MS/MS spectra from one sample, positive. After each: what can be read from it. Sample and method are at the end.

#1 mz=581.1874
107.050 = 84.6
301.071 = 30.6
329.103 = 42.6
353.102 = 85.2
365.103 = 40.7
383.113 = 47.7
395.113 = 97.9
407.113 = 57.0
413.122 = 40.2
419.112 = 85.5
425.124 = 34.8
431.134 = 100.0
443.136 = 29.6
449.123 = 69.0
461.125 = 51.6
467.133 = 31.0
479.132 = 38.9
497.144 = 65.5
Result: Assigned ions: 497.144 C26H25O10+, 449.123 C25H21O8+, 431.134 C22H23O9+, 419.112 C24H19O7+, 353.102 C20H17O6+, 107.050 C7H7O+. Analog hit: 1-[2,4,6-Trihydroxy-3,5-bis(beta-D-glucopyranosyl)phenyl]-3-phenyl-1-propanone | O=C(CCc1ccccc1)c1c(O)c(C2OC(CO)C(O)C(O)C2O)c(O)c(C2OC(CO)C(O)C(O)C2O)c1O | [M+H-H2O]+ | delta +15.9949 | +O. That gives C27H33O14+. The formula is firmer than the structure. It comes off at 4.4 min.

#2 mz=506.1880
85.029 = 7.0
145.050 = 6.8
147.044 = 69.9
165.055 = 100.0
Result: Assigned ions: 165.055 C9H9O3+, 147.044 C9H7O2+, 85.029 C4H5O2+. Likely formula C21H28O13 ([M+NH4]+, ion C21H32NO13+). Likely class: Cinnamic acids and derivatives. Confidence 0.98. It comes off at 1.9 min.
Chance of each structure for C21H28O13 [M+NH4]+: O=C(C=Cc1ccc(OC2OC(CO)C(O)C(O)C2O)cc1)OC1OC(CO)C(O)C(O)C1O (in silico): 0.20; something else: 0.80

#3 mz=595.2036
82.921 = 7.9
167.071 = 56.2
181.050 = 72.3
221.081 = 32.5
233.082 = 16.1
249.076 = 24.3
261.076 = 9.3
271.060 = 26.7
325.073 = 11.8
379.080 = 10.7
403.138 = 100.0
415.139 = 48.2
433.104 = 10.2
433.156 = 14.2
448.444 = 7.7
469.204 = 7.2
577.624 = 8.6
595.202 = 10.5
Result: Peaks explained: 403.138 C21H23O8+, 181.050 C9H9O4+. Composition C28H35O14+; not identified further. Likely class: Lignan glycosides. Confidence 1.00. It comes off at 3.7 min.

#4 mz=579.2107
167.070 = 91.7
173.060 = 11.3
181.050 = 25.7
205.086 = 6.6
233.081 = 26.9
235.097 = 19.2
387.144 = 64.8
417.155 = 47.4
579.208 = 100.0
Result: Fragment formulas: 387.144 C21H23O7+, 167.070 C9H11O3+. Composition C28H35O13+; not identified further. Likely class: Lignan glycosides. Confidence 1.00. It comes off at 4.1 min.
Chance of each structure for C28H36O14 [M+H-H2O]+: COc1cc(C2OCC3(OC4OC(CO)C(O)C(O)C4O)C(c4cc(OC)c(O)c(OC)c4)OCC23)cc(OC)c1O: 0.15; something else: 0.85

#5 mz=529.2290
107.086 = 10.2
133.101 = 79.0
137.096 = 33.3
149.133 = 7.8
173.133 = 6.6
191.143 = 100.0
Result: Fragments: 191.143 C13H19O+, 173.133 C13H17+, 149.133 C11H17+, 137.096 C9H13O+, 133.101 C10H13+, 107.086 C8H11+. Composition C25H37O12+; not identified further. Confidence 0.96. It comes off at 4.4 min.
Chance of each structure for C25H38O13 [M+H-H2O]+: CC1=CC(=O)CC(C)(C)C1C=CC(C)OC1OC(CO)C(OC2OC(C(=O)O)C(O)C(O)C2O)C(O)C1O: 0.18; CC1=CC(=O)CC(C)(C)C1C=CC(C)OC1OC(CO)C(O)C(O)C1OC1OC(C(=O)O)C(O)C(O)C1O: 0.04; something else: 0.78

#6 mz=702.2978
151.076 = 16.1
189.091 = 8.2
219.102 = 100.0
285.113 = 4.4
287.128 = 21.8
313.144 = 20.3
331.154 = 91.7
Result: Fragments: 331.154 C19H23O5+, 287.128 C17H19O4+, 219.102 C13H15O3+. Likely formula C32H44O16 ([M+NH4]+, ion C32H48NO16+). Likely class: 2-arylbenzofuran flavonoids. Confidence 0.96. It comes off at 3.9 min.

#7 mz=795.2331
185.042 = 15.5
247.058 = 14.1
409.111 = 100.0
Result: Main product ions: 409.111 C17H22NaO10+, 247.058 C11H12NaO5+, 185.042 C6H10NaO5+. Composition C34H44NaO20+; not identified further. Confidence 0.97. It comes off at 3.9 min.

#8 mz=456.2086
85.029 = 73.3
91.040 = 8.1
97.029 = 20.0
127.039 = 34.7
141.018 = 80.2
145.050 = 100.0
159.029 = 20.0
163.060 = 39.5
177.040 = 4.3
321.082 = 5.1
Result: Peaks explained: 163.060 C6H11O5+, 145.050 C6H9O4+, 141.018 C6H5O4+, 85.029 C4H5O2+. Likely formula C18H30O12 ([M+NH4]+, ion C18H34NO12+). Likely class: Fatty Acyls. Confidence 0.99. It comes off at 3.9 min.

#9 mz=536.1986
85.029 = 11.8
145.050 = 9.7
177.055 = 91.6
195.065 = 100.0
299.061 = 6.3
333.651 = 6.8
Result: Fragment formulas: 195.065 C10H11O4+, 177.055 C10H9O3+. Likely formula C22H30O14 ([M+NH4]+, ion C22H34NO14+). Likely class: Organooxygen compounds. Confidence 0.96. It comes off at 3.1 min.
Chance of each structure for C22H30O14 [M+NH4]+: COc1cc(C=CC(=O)O)ccc1OC1OC(COC2OC(CO)C(O)C(O)C2O)C(O)C(O)C1O (in silico): 0.07; COc1cc(C=CC(=O)O)ccc1OC1OC(CO)C(OC2OC(CO)C(O)C(O)C2O)C(O)C1O: 0.04; COc1cc(C=CC(=O)O)ccc1OC1OC(CO)C(O)C(O)C1OC1OC(CO)C(O)C(O)C1O (in silico): 0.03; something else: 0.86

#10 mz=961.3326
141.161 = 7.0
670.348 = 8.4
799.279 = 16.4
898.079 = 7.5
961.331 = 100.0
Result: Likely formula C44H58O22 ([M+Na]+, ion C44H58NaO22+). Likely class: Lignan glycosides. This ion alone may not settle the call. Confidence 0.92. It comes off at 4.3 min.

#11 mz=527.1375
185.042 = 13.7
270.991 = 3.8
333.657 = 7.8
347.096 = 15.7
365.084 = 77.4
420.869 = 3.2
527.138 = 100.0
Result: Peaks explained: 365.084 C15H18NaO9+, 347.096 C12H20NaO10+, 185.042 C6H10NaO5+. Composition C21H28NaO14+; not identified further. Confidence 0.99. It comes off at 3.0 min.

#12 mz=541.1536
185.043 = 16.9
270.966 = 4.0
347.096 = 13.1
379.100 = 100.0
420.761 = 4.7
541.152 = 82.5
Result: Fragments: 379.100 C16H20NaO9+, 185.043 C6H10NaO5+. Composition C22H30NaO14+; not identified further. Confidence 0.99. It comes off at 2.5 min.

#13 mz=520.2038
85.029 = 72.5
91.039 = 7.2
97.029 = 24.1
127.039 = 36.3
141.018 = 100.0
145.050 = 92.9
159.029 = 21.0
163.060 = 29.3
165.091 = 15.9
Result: Fragments: 145.050 C6H9O4+, 141.018 C6H5O4+, 127.039 C6H7O3+, 85.029 C4H5O2+. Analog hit: 2-(hydroxymethyl)-6-[[3,4,5-trihydroxy-6-(4-prop-2-enylphenoxy)oxan-2-yl]methoxy]oxane-3,4,5-triol | C=CCc1ccc(OC2OC(COC3OC(CO)C(O)C(O)C3O)C(O)C(O)C2O)cc1 | [M+NH4]+ | delta +43.9898 | +CO2. That gives C22H30O13 ([M+NH4]+). The formula is firmer than the structure. It comes off at 4.4 min.

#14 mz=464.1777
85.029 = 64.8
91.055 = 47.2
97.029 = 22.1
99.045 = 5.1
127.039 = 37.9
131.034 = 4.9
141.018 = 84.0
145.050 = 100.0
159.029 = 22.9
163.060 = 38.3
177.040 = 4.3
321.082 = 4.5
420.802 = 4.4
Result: Assigned ions: 145.050 C6H9O4+, 141.018 C6H5O4+, 85.029 C4H5O2+. Likely formula C19H26O12 ([M+NH4]+, ion C19H30NO12+). Likely class: Organooxygen compounds. Confidence 1.00. It comes off at 3.5 min.

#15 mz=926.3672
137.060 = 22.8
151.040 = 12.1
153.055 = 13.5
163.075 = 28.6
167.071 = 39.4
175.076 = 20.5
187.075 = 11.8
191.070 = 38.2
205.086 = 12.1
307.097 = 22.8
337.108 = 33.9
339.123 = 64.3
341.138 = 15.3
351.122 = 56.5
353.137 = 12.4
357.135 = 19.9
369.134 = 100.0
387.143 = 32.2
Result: Main product ions: 369.134 C21H21O6+, 351.122 C21H19O5+, 339.123 C20H19O5+. Likely formula C43H56O21 ([M+NH4]+, ion C43H60NO21+). Confidence 0.92. It comes off at 4.3 min.

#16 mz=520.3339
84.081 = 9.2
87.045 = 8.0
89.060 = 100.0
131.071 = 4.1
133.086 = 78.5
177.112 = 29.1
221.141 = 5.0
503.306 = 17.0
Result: Fragments: 177.112 C8H17O4+, 133.086 C6H13O3+, 89.060 C4H9O2+. Composition C22H50NO12+; not identified further. Likely class: Organooxygen compounds. Confidence 0.98. It comes off at 4.1 min.

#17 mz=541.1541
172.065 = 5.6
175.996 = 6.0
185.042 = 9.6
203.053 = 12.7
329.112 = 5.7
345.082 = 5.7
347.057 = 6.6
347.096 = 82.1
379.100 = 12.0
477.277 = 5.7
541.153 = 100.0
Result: Fragment formulas: 379.100 C16H20NaO9+, 347.096 C12H20NaO10+, 203.053 C6H12NaO6+, 185.042 C6H10NaO5+. Likely formula C22H30O14 ([M+Na]+, ion C22H30NaO14+). Confidence 0.95. It comes off at 3.6 min.
Chance of each structure for C22H30O14 [M+Na]+: 6'-O-beta-D-Glucosylgentiopicroside, C=CC1C2=CCOC(=O)C2=COC1OC1OC(COC2OC(CO)C(O)C(O)C2O)C(O)C(O)C1O: 0.06; COc1cc(C=CC(=O)O)ccc1OC1OC(CO)C(OC2OC(CO)C(O)C(O)C2O)C(O)C1O: 0.04; COc1cc(C=CC(=O)O)ccc1OC1OC(COC2OC(CO)C(O)C(O)C2O)C(O)C(O)C1O (in silico): 0.03; something else: 0.87

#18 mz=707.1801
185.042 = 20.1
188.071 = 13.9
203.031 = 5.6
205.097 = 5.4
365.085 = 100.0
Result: Main product ions: 365.085 C15H18NaO9+, 203.031 C9H8NaO4+, 185.042 C6H10NaO5+. Composition C30H36NaO18+; not identified further. Likely class: Tannins. Confidence 0.97. It comes off at 3.3 min.

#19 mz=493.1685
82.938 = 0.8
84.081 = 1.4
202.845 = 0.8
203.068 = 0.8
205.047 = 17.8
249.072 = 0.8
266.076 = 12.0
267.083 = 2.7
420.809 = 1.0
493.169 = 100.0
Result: Peaks explained: 267.083 C11H16NaO6+, 249.072 C11H14NaO5+, 205.047 C9H10NaO4+, 203.068 C10H12NaO3+. Likely formula C22H30O11 ([M+Na]+, ion C22H30NaO11+). Confidence 0.97. It comes off at 3.5 min.
Chance of each structure for C22H30O11 [M+Na]+: COc1cc(C(O)C(CO)Oc2c(OC)cc(C(O)C(O)CO)cc2OC)cc(OC)c1O (in silico): 0.18; something else: 0.82

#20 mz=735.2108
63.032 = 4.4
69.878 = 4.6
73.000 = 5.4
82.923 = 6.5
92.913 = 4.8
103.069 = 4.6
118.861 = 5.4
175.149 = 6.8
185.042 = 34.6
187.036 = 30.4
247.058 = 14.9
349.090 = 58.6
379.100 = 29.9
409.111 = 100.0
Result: Fragment formulas: 409.111 C17H22NaO10+, 349.090 C15H18NaO8+, 185.042 C6H10NaO5+. Composition C32H40NaO18+; not identified further. Confidence 0.91. It comes off at 3.9 min.
Chance of each structure: Gentiopicroside, C=CC1C2=CCOC(=O)C2=COC1OC1OC(CO)C(O)C(O)C1O as [2M+Na]+: 0.12; COC(=O)C1=COC(OC2OC(CO)C(O)C(O)C2O)C2C(CO)=CC(OC(=O)C=Cc3ccc(OC4OC(CO)C(O)C(O)C4O)cc3)C12 as [M+Na]+ (in silico): 0.05; something else: 0.83

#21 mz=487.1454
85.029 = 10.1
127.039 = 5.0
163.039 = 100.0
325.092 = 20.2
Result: Fragments: 325.092 C15H17O8+, 163.039 C9H7O3+, 85.029 C4H5O2+. Composition C21H27O13+; not identified further. Confidence 0.99. It comes off at 3.0 min.

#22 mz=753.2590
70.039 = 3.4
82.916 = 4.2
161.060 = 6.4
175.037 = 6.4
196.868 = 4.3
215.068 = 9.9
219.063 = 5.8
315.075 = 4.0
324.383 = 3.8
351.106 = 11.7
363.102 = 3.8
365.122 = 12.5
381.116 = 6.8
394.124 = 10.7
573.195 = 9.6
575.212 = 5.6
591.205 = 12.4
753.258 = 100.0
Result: Likely formula C33H46O18 ([M+Na]+, ion C33H46NaO18+). This ion alone may not settle the call. Confidence 0.92. It comes off at 3.7 min.

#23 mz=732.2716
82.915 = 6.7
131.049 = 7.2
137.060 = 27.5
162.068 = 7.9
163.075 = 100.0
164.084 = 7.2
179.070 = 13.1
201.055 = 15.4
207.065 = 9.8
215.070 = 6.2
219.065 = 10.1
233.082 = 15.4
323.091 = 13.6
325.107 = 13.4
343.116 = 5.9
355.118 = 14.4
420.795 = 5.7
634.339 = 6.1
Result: Fragment formulas: 201.055 C12H9O3+, 163.075 C10H11O2+, 137.060 C8H9O2+. Likely formula C32H42O18 ([M+NH4]+, ion C32H46NO18+). Confidence 0.95. It comes off at 3.6 min.

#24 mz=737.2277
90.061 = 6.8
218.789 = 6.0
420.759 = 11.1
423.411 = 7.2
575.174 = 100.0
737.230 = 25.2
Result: Likely formula C32H42O18 ([M+Na]+, ion C32H42NaO18+). This ion alone may not settle the call. Confidence 0.93. It comes off at 3.4 min.

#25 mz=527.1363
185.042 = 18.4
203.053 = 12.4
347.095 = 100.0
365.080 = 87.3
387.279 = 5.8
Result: Fragments: 347.095 C12H20NaO10+, 203.053 C6H12NaO6+, 185.042 C6H10NaO5+. Likely formula C21H28O14 ([M+Na]+, ion C21H28NaO14+). Confidence 0.98. It comes off at 2.0 min.

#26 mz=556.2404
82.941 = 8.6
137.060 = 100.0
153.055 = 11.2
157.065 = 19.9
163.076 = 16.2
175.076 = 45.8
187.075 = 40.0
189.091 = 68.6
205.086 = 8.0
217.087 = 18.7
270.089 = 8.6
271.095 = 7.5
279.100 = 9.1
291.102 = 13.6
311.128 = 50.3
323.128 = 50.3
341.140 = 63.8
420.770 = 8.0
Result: Main product ions: 189.091 C12H13O2+, 175.076 C11H11O2+, 137.060 C8H9O2+. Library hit: COc1cc(C(O)C2COC(c3ccc(OC4OC(CO)C(O)C(O)C4O)c(OC)c3)C2CO)ccc1O; C26H34O12; [M+NH4]+. A positional isomer or stereoisomer could give the same spectrum. Belongs to Lignans, neolignans and related compounds > Lignan glycosides. It comes off at 3.5 min.

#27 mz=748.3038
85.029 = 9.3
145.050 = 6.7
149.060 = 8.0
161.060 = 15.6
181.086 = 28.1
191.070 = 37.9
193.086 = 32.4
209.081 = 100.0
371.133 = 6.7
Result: Assigned ions: 209.081 C11H13O4+, 191.070 C11H11O3+. Likely formula C33H46O18 ([M+NH4]+, ion C33H50NO18+). Confidence 0.99. It comes off at 3.7 min.

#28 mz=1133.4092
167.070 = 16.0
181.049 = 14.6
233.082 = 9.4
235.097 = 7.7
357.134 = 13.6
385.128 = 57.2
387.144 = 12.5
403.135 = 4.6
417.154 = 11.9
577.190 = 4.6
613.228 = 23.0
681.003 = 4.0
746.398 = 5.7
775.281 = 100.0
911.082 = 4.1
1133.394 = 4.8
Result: Likely formula C27H34O13 ([2M+H]+, ion C54H69O26+). This ion alone may not settle the call. Confidence 0.90. It comes off at 4.3 min.

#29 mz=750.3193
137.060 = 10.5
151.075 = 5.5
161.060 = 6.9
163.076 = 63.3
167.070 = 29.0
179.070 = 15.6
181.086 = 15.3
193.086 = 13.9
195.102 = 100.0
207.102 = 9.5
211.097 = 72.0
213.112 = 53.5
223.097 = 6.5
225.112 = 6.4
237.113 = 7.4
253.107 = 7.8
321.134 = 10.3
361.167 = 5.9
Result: Assigned ions: 213.112 C11H17O4+, 211.097 C11H15O4+, 195.102 C11H15O3+, 163.076 C10H11O2+. Likely formula C33H48O18 ([M+NH4]+, ion C33H52NO18+). Confidence 0.97. It comes off at 3.7 min.

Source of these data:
Sample origin: Lobelia cardinalis
MS platform: Orbitrap Fusion
Study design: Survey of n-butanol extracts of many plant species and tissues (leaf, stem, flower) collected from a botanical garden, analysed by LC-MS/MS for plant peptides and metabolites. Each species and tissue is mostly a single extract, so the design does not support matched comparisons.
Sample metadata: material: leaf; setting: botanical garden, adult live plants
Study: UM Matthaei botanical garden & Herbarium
Tags: Plant peptides
